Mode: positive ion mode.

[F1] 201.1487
[71.0495]=75.7 <C4H7O+>
[73.0651]=58.6 <C4H9O+>
[81.0701]=26.3 <C6H9+>
[93.0700]=37.7 <C7H9+>
[95.0856]=57.5 <C7H11+>
[97.0649]=96.9 <C6H9O+>
[99.0805]=100.0 <C6H11O+>
[137.0963]=26.5 <C9H13O+ loss of C2H8O2>
[137.1326]=25.9 <C10H17+ loss of CH2O2 + H2O>
[183.1381]=61.9 <C11H19O2+ loss of H2O>
Ion C11H21O3+, likely [M+H]+ of C11H20O3; structure open. Observed at 103 s.

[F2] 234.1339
[97.0649]=4.1 <C6H9O+>
[99.0442]=7.9 <C5H7O2+>
[101.0598]=4.7 <C5H9O2+>
[102.0916]=4.0
[111.0806]=55.1 <C7H11O+>
[112.0839]=5.1
[139.0756]=100.0 <C8H11O2+ loss of C2H9NO3>
[140.0789]=10.5
[157.0863]=23.2 <C8H13O3+ loss of C2H7NO2>
[158.9968]=3.5
Ion C10H20NO5+, likely [M+NH4]+ of C10H16O5; structure open. Observed at 104 s.

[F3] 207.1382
[67.0546]=14.2 <C5H7+>
[85.0650]=12.7 <C5H9O+>
[95.0857]=100.0 <C7H11+>
[107.0857]=17.0 <C8H11+>
[119.0857]=16.1 <C9H11+ loss of C4H8O2>
[123.0806]=48.7 <C8H11O+ loss of C5H8O>
[149.0964]=50.0 <C10H13O+ loss of C3H6O>
[161.1327]=13.9 <C12H17+ loss of CH2O2>
[189.1276]=15.2 <C13H17O+ loss of H2O>
[207.1382]=23.8 <C13H19O2+ precursor>
Composition C13H19O2+; not identified further. Observed at 104 s.

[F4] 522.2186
[85.0286]=61.1 <C4H5O2+>
[97.0286]=18.0 <C5H5O2+>
[103.0391]=69.7 <C4H7O3+>
[127.0392]=100.0 <C6H7O3+>
[145.0498]=60.3 <C6H9O4+>
[163.0604]=39.0 <C6H11O5+>
[181.0862]=61.9 <C10H13O3+>
[199.0968]=35.7 <C10H15O4+>
[209.0810]=13.9 <C11H13O4+>
[265.1071]=14.7 <C14H17O5+>
Ion C22H36NO13+, likely [M+NH4]+ of C22H32O13; structure open. Observed at 105 s.

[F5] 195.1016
[107.0493]=62.6 <C7H7O+ loss of C4H8O2>
[131.0361]=42.8
[135.0442]=100.0 <C8H7O2+ loss of C3H8O>
[135.0805]=69.7 <C9H11O+ loss of C2H4O2>
[138.0664]=90.5
[149.0964]=35.7 <C10H13O+ loss of CH2O2>
[150.0550]=43.7
[163.0757]=45.6 <C10H11O2+ loss of CH4O>
[178.0501]=72.1
[195.1024]=56.8 <C11H15O3+ precursor>
Composition C11H15O3+; not identified further. Observed at 106 s.
Candidates, with the chance of each: 2-(2-oxopropyl)-3,5,6,7-tetrahydro-2H-1-benzofuran-4-one, CC(=O)CC1CC2=C(CCCC2=O)O1 as [M+H]+, p=19%; 6-hydroxy-5-methylramulosin, CC1CC2C(=C(O)CC(O)C2C)C(=O)O1 as [M+H-H2O]+, p=10%; 2-acetyl-2-methyl-3,5,6,7-tetrahydro-1-benzofuran-4-one, CC(=O)C1(C)CC2=C(CCCC2=O)O1 as [M+H]+, p=10%; other, p=61%

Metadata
Species: Homo sapiens
Acquired on: Q Exactive
Sample: extract: ethanol-water (9:1); method: C18 reverse phase, positive ESI, Q Exactive; time: day 6; material: arm skin swab
